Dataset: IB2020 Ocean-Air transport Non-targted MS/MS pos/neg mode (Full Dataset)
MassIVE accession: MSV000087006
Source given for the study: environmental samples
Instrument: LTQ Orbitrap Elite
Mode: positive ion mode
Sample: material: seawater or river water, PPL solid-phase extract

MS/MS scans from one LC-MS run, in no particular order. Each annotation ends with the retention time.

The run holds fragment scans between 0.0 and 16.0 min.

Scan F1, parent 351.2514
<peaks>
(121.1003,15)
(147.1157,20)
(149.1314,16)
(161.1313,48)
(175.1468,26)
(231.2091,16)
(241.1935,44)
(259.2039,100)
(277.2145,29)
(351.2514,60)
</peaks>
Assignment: Composition C21H35O4+; not identified further. Retention 8.76 min.

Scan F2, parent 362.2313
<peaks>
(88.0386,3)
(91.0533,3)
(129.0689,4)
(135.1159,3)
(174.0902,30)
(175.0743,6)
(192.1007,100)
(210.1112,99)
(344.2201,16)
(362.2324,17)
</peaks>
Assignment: Likely formula C21H31NO4 ([M+H]+, ion C21H32NO4+). Retention 8.11 min.

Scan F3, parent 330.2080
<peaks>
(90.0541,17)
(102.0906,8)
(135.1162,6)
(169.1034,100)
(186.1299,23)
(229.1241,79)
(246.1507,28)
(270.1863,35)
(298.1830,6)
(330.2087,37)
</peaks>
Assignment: Likely formula C17H31NO3S ([M+H]+, ion C17H32NO3S+). Likely class: Carboxylic acids and derivatives. Retention 9.66 min.

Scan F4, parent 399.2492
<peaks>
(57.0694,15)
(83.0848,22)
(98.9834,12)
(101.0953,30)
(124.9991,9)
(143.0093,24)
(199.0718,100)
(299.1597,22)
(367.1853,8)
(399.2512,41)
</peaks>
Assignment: Level 3: C18H39O7P | [M+H]+ | Tri(butoxyethyl)phosphate or isomer | C(COCCCC)OP(=O)(OCCOCCCC)OCCOCCCC. (Organic acids and derivatives / Organic phosphoric acids and derivatives). Retention 9.60 min.

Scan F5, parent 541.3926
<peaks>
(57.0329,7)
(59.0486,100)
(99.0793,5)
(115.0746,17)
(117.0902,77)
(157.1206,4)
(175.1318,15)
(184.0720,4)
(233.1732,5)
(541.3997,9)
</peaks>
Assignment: Tentative: PPG (9) (C27H56O10, [M+H]+), OCC(C)OCC(C)OCC(C)OCC(C)OCC(C)OCC(C)OCC(C)OCC(C)OCC(C)O, or a close isomer. Belongs to Organooxygen compounds. Retention 7.83 min.

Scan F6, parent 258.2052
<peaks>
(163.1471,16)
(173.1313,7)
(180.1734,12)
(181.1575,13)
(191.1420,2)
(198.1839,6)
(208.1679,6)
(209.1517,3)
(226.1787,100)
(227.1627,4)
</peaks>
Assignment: Likely formula C14H27NO3 ([M+H]+, ion C14H28NO3+). Likely class: Fatty Acyls. Retention 7.97 min.
Candidates for C14H27NO3 [M+H]+, with the chance of each: COC(=O)CCCCCCCCCCCC(N)=O (in silico) 8%; 14-amino-14-oxotetradecanoic acid, NC(=O)CCCCCCCCCCCCC(=O)O (in silico) 3%; none of these 89%

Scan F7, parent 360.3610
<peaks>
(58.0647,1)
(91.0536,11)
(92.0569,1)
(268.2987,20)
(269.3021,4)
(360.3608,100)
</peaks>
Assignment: Cetalkonium, CCCCCCCCCCCCCCCC[N+](C)(C)Cc1ccccc1 or a close isomer (C25H46N, [M]+). Likely class: Benzene and substituted derivatives. Retention 9.58 min.
Candidates for C25H46N [M]+, with the chance of each: Cetalkonium, CCCCCCCCCCCCCCCC[N+](C)(C)Cc1ccccc1 97%; none of these 3%

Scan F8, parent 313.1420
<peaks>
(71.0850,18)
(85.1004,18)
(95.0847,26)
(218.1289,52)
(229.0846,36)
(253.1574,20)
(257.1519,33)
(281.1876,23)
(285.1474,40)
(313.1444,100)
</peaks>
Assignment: Composition C19H21O4+; not identified further. Retention 9.66 min.

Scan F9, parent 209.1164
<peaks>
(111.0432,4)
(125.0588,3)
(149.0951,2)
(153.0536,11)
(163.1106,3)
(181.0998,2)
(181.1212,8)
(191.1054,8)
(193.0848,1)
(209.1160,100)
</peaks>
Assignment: Composition C12H17O3+; not identified further. Retention 9.09 min.

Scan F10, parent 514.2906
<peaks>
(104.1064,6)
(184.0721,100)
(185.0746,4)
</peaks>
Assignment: Lipid: LPC 18:5 (C26H44NO7P, [M+H]+). The chain is known only by its carbons and double bonds. Retention 8.14 min.

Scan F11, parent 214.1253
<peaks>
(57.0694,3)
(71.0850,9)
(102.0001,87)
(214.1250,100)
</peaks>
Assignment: Octhilinone, CCCCCCCCn1sccc1=O; C11H19NOS, [M+H]+. No standard was run. Retention 8.28 min.
Candidates for C11H19NOS [M+H]+, with the chance of each: Octhilinone, CCCCCCCCn1sccc1=O 97%; none of these 3%

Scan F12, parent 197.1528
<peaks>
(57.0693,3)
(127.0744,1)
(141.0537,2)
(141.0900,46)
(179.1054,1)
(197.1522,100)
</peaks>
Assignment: Likely formula C12H20O2 ([M+H]+, ion C12H21O2+). Retention 8.86 min.

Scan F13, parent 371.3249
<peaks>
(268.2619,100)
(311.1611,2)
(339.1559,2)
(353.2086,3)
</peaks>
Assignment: Composition C21H43N2O3+; not identified further. Retention 8.51 min.
Candidates for C21H42N2O3 [M+H]+, with the chance of each: Myristamidopropyl betaine, CCCCCCCCCCCCCC(=O)NCCC[N+](C)(C)CC(=O)[O-] 30%; none of these 70%

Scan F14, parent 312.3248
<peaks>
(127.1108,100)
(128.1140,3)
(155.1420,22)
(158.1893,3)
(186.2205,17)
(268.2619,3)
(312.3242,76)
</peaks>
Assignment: Composition C20H42NO+; not identified further. Retention 8.37 min.

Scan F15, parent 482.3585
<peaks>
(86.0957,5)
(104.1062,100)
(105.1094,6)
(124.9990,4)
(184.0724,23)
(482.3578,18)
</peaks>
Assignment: C24H52NO6P, seen as [M+H]+: LPC O-16:0. Class: ether lysophosphatidylcholine. Retention 9.48 min.

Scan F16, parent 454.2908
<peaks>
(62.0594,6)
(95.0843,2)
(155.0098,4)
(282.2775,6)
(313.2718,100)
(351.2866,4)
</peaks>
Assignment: LPE 16:0, C21H44NO7P, [M+H]+; lysophosphatidylethanolamine by its class-specific fragments. Branching and the place of the chain on the backbone are not determined. Retention 9.27 min.

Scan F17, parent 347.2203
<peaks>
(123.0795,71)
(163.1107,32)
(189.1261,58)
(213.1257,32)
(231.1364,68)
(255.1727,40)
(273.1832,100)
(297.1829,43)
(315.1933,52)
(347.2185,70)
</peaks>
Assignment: Composition C21H31O4+; not identified further. Retention 9.52 min.

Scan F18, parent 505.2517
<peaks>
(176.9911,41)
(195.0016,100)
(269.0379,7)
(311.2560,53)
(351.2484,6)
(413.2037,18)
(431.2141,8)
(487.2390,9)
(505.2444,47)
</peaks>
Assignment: [M+Na]+ of LPG 16:1, C22H43O9P. Retention 10.21 min.

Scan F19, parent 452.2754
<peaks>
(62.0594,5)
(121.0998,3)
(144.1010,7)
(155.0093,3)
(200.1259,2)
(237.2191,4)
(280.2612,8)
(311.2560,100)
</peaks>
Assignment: LPE 16:1, C21H42NO7P, [M+H]+; lysophosphatidylethanolamine by its class-specific fragments. Retention 8.82 min.

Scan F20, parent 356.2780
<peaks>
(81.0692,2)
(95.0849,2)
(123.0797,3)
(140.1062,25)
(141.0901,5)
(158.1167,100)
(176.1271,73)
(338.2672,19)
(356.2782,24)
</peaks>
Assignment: Composition C20H38NO4+; not identified further. Retention 8.92 min.

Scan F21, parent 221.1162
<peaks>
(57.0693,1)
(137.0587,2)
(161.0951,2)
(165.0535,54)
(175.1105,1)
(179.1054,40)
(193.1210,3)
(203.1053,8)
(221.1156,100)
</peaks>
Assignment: Composition C13H17O3+; not identified further. Retention 9.42 min.

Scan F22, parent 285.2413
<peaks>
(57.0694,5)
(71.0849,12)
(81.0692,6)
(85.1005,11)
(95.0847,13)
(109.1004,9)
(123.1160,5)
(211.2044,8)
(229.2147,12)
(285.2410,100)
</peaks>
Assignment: Composition C17H33O3+; not identified further. Retention 9.11 min.

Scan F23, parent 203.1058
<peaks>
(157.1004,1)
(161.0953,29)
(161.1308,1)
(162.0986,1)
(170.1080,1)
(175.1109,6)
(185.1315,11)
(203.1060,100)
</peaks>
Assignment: Composition C13H15O2+; not identified further. Retention 9.43 min.

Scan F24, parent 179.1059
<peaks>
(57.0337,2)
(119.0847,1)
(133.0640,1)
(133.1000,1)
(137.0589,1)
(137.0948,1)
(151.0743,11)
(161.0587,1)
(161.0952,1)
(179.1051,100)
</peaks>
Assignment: Composition C11H15O2+; not identified further. Retention 7.94 min.

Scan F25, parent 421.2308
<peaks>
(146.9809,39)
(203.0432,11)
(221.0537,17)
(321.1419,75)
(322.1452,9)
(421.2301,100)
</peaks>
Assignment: Likely formula C18H39O7P ([M+Na]+, ion C18H39NaO7P+). Likely class: Organic phosphoric acids and derivatives. Retention 9.57 min.
Candidates for C18H39O7P [M+Na]+, with the chance of each: Tri(butoxyethyl)phosphate, CCCCOCCOP(=O)(OCCOCCCC)OCCOCCCC 17%; none of these 83%

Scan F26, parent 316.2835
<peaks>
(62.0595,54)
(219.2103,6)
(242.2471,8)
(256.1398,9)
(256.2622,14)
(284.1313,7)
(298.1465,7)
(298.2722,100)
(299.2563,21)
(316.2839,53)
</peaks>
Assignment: Likely formula C18H37NO3 ([M+H]+, ion C18H38NO3+). Retention 8.21 min.
Candidates for C18H37NO3 [M+H]+, with the chance of each: CCCCCCCCCCCCCC(O)CC(=O)NCCO (in silico) 11%; none of these 89%

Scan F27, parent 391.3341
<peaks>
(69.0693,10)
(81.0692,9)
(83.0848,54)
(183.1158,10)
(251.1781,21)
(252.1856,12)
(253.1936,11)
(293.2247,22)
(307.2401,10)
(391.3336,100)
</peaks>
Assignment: Composition C29H43+; not identified further. Likely class: Steroids and steroid derivatives. Retention 10.43 min.
Candidates for C29H46O2 [M+H-2H2O]+, with the chance of each: CCC(C=CC(C)C1CC=C2C3=C(CCC21C)C1(C)CCC(O)CC1(O)CC3)C(C)C 10%; none of these 90%

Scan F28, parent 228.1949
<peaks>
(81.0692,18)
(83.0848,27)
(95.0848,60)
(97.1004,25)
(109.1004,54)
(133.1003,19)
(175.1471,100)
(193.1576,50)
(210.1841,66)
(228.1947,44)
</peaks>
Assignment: Composition C13H26NO2+; not identified further. Likely class: Fatty Acyls. Retention 8.23 min.

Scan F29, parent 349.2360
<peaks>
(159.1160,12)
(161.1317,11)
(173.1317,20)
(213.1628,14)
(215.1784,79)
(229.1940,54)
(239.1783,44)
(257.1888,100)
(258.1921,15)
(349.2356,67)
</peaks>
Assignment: Composition C21H33O4+; not identified further. Retention 8.16 min.

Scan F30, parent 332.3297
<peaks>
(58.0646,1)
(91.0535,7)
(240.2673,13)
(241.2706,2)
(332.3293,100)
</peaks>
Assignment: Benzyl-dimethyl-tetradecylammonium, CCCCCCCCCCCCCC[N+](C)(C)Cc1ccccc1 or a close isomer (C23H42N, [M]+). Likely class: Benzene and substituted derivatives. Retention 9.21 min.
Candidates for C23H42N [M]+, with the chance of each: Benzyl-dimethyl-tetradecylammonium, CCCCCCCCCCCCCC[N+](C)(C)Cc1ccccc1 95%; none of these 5%

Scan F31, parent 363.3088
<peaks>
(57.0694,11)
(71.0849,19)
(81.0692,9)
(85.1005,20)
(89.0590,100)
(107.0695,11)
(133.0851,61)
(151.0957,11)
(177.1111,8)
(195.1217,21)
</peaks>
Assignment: C20H42O5, [M+H]+: 3,6,9,12-Tetraoxatetracosan-1-ol or an isomer (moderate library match). CCCCCCCCCCCCOCCOCCOCCOCCO Chain, branch and double-bond positions are not determined. Retention 10.18 min.

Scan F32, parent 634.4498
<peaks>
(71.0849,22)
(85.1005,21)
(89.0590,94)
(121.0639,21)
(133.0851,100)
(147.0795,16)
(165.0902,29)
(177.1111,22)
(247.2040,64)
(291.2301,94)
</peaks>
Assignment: Composition C33H64NO10+; not identified further. Retention 9.87 min.

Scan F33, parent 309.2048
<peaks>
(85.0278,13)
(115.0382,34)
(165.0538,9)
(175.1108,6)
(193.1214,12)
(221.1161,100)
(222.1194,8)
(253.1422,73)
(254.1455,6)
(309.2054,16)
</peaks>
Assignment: Likely formula C18H28O4 ([M+H]+, ion C18H29O4+). Retention 9.34 min.

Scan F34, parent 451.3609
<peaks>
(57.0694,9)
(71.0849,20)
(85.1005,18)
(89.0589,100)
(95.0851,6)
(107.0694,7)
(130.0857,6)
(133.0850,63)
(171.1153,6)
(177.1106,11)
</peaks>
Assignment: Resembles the [M+H]+ spectrum of Laureth-5 (CCCCCCCCCCCCOCCOCCOCCOCCOCCO, m/z 407.3367); the precursor differs by +C2H4O. (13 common, 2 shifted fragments) Formula C24H50O7, [M+H]+. The link is tentative. Retention 10.15 min.

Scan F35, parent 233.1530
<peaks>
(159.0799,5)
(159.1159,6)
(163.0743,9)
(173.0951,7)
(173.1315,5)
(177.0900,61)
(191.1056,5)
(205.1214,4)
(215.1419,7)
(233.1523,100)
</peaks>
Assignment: Composition C15H21O2+; not identified further. Retention 8.27 min.

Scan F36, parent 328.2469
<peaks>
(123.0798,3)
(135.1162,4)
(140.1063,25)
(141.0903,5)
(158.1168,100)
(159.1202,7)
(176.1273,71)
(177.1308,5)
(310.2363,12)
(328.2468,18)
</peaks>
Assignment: C18H33NO4, [M+H]+, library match (level 2). SMILES CC(C)CC1NC(=O)CCCCCCCC(C)OC(=O)CC1O. Retention 7.84 min.

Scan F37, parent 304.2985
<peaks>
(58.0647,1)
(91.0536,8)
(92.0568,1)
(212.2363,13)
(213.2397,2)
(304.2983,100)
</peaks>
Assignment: Benzododecinium, CCCCCCCCCCCC[N+](C)(C)Cc1ccccc1 or a close isomer (C21H38N, [M]+). Likely class: Benzene and substituted derivatives. Retention 8.69 min.
Candidates for C21H38N [M]+, with the chance of each: Benzododecinium, CCCCCCCCCCCC[N+](C)(C)Cc1ccccc1 93%; none of these 7%
